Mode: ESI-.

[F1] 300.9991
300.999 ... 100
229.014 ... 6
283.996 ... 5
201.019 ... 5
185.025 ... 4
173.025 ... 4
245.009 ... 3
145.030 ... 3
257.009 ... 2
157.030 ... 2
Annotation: Level 2: Ellagic acid | C14H6O8 | [M-H]- | O=c1oc2c(O)c(O)cc3c(=O)oc4c(O)c(O)cc1c4c23. (Phenylpropanoids and polyketides / Tannins). CE 27.5.

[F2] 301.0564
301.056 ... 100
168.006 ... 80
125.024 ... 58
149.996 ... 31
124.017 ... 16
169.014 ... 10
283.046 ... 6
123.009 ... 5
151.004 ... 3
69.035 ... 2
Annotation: Ion C12H13O9-, likely [M-H]- of C12H14O9; structure open. (p = 0.99). CE 27.5.
Peak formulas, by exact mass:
124.017 = C6H4O3-•
125.024 = C6H5O3-
168.006 = C7H4O5-•
169.014 = C7H5O5-
283.046 = C12H11O8- (loss of H2O)
301.056 = C12H13O9- precursor

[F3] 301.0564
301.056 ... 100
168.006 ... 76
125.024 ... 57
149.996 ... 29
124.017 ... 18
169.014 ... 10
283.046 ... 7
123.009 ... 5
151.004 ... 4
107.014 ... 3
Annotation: Ion C12H13O9-, likely [M-H]- of C12H14O9; structure open. (p = 0.99). CE 27.5.
Peak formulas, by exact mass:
124.017 = C6H4O3-•
125.024 = C6H5O3-
168.006 = C7H4O5-•
169.014 = C7H5O5-
283.046 = C12H11O8- (loss of H2O)
301.056 = C12H13O9- precursor

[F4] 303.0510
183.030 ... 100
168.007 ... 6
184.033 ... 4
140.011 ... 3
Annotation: The ion is C15H11O7-. Class: Depsides and depsidones. (p = 1.00). CE 27.5.
Peak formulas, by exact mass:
183.030 = C8H7O5-

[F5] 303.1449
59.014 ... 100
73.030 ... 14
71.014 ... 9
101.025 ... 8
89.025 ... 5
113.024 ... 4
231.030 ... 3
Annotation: The ion is C14H23O7-. Class: Fatty Acyls. (p = 1.00). CE 27.5.
Peak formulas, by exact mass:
59.014 = C2H3O2-
71.014 = C3H3O2-
73.030 = C3H5O2-
89.025 = C3H5O3-
101.025 = C4H5O3-
113.024 = C5H5O3-

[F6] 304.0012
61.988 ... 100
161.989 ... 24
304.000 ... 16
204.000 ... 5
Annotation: No confident match or formula. CE 27.5.

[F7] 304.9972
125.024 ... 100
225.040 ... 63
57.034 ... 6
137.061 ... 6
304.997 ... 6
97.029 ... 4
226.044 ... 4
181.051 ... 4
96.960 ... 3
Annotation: Ion C10H9O9S-, likely [M-H]- of C10H10O9S; structure open. Class: Organooxygen compounds. (p = 0.99). CE 27.5.
Peak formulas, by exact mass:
57.034 = C3H5O-
125.024 = C6H5O3-
137.061 = C8H9O2-
225.040 = C10H9O6- (loss of SO3)
304.997 = C10H9O9S- precursor

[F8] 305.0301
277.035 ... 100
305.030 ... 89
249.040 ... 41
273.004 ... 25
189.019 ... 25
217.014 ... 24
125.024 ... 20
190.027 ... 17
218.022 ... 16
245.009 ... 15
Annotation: The ion is C14H9O8-. (p = 1.00). CE 27.5.
Peak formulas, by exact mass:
125.024 = C6H5O3-
190.027 = C10H6O4-•
218.022 = C11H6O5-•
249.040 = C12H9O6- (loss of C2O2)
277.035 = C13H9O7- (loss of CO)
305.030 = C14H9O8- precursor

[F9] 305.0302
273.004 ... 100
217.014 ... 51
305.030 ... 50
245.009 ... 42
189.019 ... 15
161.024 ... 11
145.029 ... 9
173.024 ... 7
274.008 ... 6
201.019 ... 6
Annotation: The ion is C14H9O8-. (p = 1.00). CE 27.5.
Peak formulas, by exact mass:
145.029 = C9H5O2-
161.024 = C9H5O3-
305.030 = C14H9O8- precursor

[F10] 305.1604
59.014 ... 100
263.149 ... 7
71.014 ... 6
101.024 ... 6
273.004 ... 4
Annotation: Ion C14H25O7-, likely [M-H]- of C14H26O7; structure open. Class: Fatty Acyls. (p = 0.94). CE 27.5.
Peak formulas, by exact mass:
59.014 = C2H3O2-
71.014 = C3H3O2-
101.024 = C4H5O3-

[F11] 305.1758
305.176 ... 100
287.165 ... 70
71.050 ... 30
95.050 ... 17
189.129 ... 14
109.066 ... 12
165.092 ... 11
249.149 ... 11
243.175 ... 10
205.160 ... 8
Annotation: Ion C18H25O4-, likely [M-H]- of C18H26O4; structure open. (p = 0.99). CE 27.5.
Peak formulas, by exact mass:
71.050 = C4H7O-
95.050 = C6H7O-
109.066 = C7H9O-
165.092 = C10H13O2-
189.129 = C13H17O-
205.160 = C14H21O-
249.149 = C15H21O3- (loss of C3H4O)
287.165 = C18H23O3- (loss of H2O)
305.176 = C18H25O4- precursor
Ranked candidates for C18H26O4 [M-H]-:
0.09 CCC(O)C=CC1C(=O)C=CC1CC=CCCCCC(=O)O
0.05 CCC(=O)C=CC1=C(CCCCCCCC(=O)O)C(=O)CC1 (in silico)
0.86 none of these

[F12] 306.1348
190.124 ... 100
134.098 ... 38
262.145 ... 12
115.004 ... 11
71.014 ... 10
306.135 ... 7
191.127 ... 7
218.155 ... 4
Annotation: Ion C16H20NO5-, likely [M-H]- of C16H21NO5; structure open. Class: Carboxylic acids and derivatives. (p = 0.99). CE 27.5.
Peak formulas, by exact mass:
71.014 = C3H3O2-
115.004 = C4H3O4-
134.098 = C9H12N-
190.124 = C12H16NO-
262.145 = C15H20NO3- (loss of CO2)
306.135 = C16H20NO5- precursor
Ranked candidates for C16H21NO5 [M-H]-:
0.17 CCC(=O)N(c1c(C)cccc1CC)C(CC(=O)O)C(=O)O (in silico)
0.83 none of these

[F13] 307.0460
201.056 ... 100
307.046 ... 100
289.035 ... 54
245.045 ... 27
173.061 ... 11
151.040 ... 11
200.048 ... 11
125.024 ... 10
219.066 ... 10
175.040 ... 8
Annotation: Ion C14H11O8-, likely [M-H]- of C14H12O8; structure open. (p = 0.99). CE 27.5.
Peak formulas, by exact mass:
125.024 = C6H5O3-
151.040 = C8H7O3-
173.061 = C11H9O2-
175.040 = C10H7O3-
200.048 = C12H8O3-•
201.056 = C12H9O3-
219.066 = C12H11O4- (loss of C2O4)
245.045 = C13H9O5- (loss of CH2O3)
289.035 = C14H9O7- (loss of H2O)
307.046 = C14H11O8- precursor

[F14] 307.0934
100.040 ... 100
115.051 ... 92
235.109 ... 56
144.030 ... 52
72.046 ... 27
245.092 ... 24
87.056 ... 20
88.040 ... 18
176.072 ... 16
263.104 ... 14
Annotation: The ion is C14H15N2O6-. Class: Carboxylic acids and derivatives. (p = 1.00). CE 27.5.
Peak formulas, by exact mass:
72.046 = C3H6NO-
87.056 = C3H7N2O-
88.040 = C3H6NO2-
100.040 = C4H6NO2-
115.051 = C4H7N2O2-
144.030 = C5H6NO4-
176.072 = C10H10NO2-
235.109 = C12H15N2O3- (loss of C2O3)
263.104 = C13H15N2O4- (loss of CO2)

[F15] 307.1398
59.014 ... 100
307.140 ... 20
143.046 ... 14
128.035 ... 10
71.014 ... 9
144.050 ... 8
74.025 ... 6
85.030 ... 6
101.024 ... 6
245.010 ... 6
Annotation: Ion C13H23O8-, likely [M-H]- of C13H24O8; structure open. Class: Fatty Acyls. (p = 0.98). CE 27.5.
Peak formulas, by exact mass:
59.014 = C2H3O2-
71.014 = C3H3O2-
85.030 = C4H5O2-
101.024 = C4H5O3-
307.140 = C13H23O8- precursor

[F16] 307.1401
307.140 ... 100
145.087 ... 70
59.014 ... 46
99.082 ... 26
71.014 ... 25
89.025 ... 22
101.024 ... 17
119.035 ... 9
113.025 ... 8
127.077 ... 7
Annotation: The ion is C13H23O8-. Class: Fatty Acyls. (p = 1.00). CE 27.5.
Peak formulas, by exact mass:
59.014 = C2H3O2-
71.014 = C3H3O2-
89.025 = C3H5O3-
99.082 = C6H11O-
101.024 = C4H5O3-
113.025 = C5H5O3-
119.035 = C4H7O4-
127.077 = C7H11O2-
145.087 = C7H13O3-
307.140 = C13H23O8- precursor

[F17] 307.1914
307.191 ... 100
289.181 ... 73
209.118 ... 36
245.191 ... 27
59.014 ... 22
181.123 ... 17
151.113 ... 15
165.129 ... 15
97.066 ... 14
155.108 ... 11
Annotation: The ion is C18H27O4-. (p = 1.00). CE 27.5.
Peak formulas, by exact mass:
59.014 = C2H3O2-
97.066 = C6H9O-
151.113 = C10H15O-
155.108 = C9H15O2-
165.129 = C11H17O-
181.123 = C11H17O2-
209.118 = C12H17O3- (loss of C6H10O)
245.191 = C17H25O- (loss of CH2O3)
289.181 = C18H25O3- (loss of H2O)
307.191 = C18H27O4- precursor

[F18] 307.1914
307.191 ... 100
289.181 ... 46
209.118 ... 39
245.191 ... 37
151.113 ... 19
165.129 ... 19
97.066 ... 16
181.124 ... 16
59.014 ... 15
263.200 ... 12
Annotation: The ion is C18H27O4-. (p = 1.00). CE 27.5.
Peak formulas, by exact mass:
59.014 = C2H3O2-
97.066 = C6H9O-
151.113 = C10H15O-
165.129 = C11H17O-
181.124 = C11H17O2-
209.118 = C12H17O3- (loss of C6H10O)
245.191 = C17H25O- (loss of CH2O3)
289.181 = C18H25O3- (loss of H2O)
307.191 = C18H27O4- precursor

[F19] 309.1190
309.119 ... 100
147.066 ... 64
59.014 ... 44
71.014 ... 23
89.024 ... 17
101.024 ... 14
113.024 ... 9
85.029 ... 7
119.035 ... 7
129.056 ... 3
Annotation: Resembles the [M-H]- spectrum of Trehalose (OCC1OC(OC2OC(CO)C(O)C(O)C2O)C(O)C(O)C1O, m/z 341.1089); the precursor differs by -O2. Likely C12H22O9, observed as [M-H]-. Reads as two oxygens fewer. The link is tentative. CE 27.5.
Peak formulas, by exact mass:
59.014 = C2H3O2-
71.014 = C3H3O2-
85.029 = C4H5O2-
89.024 = C3H5O3-
101.024 = C4H5O3-
113.024 = C5H5O3-
119.035 = C4H7O4-
129.056 = C6H9O3-
147.066 = C6H11O4-
309.119 = C12H21O9- precursor

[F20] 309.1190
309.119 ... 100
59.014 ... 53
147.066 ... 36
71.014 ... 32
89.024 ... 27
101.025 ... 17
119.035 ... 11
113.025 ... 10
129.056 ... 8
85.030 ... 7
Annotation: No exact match. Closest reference: Trehalose, OCC1OC(OC2OC(CO)C(O)C(O)C2O)C(O)C(O)C1O ([M-H]- 341.1089), shifted by -31.9898 (-O2). Ion C12H21O9-, neutral C12H22O9. Probably two oxygens fewer; the site is not known. Treat the relationship as a lead only. CE 27.5.
Peak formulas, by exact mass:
59.014 = C2H3O2-
71.014 = C3H3O2-
85.030 = C4H5O2-
89.024 = C3H5O3-
101.025 = C4H5O3-
113.025 = C5H5O3-
119.035 = C4H7O4-
129.056 = C6H9O3-
147.066 = C6H11O4-
309.119 = C12H21O9- precursor

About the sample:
Organism listed for the study: Toxicodendron succedaneum
Acquired on: Q Exactive
Project: Reference metabolome of Toxicodendron succedaneum, several tissues, redundant spectra removed
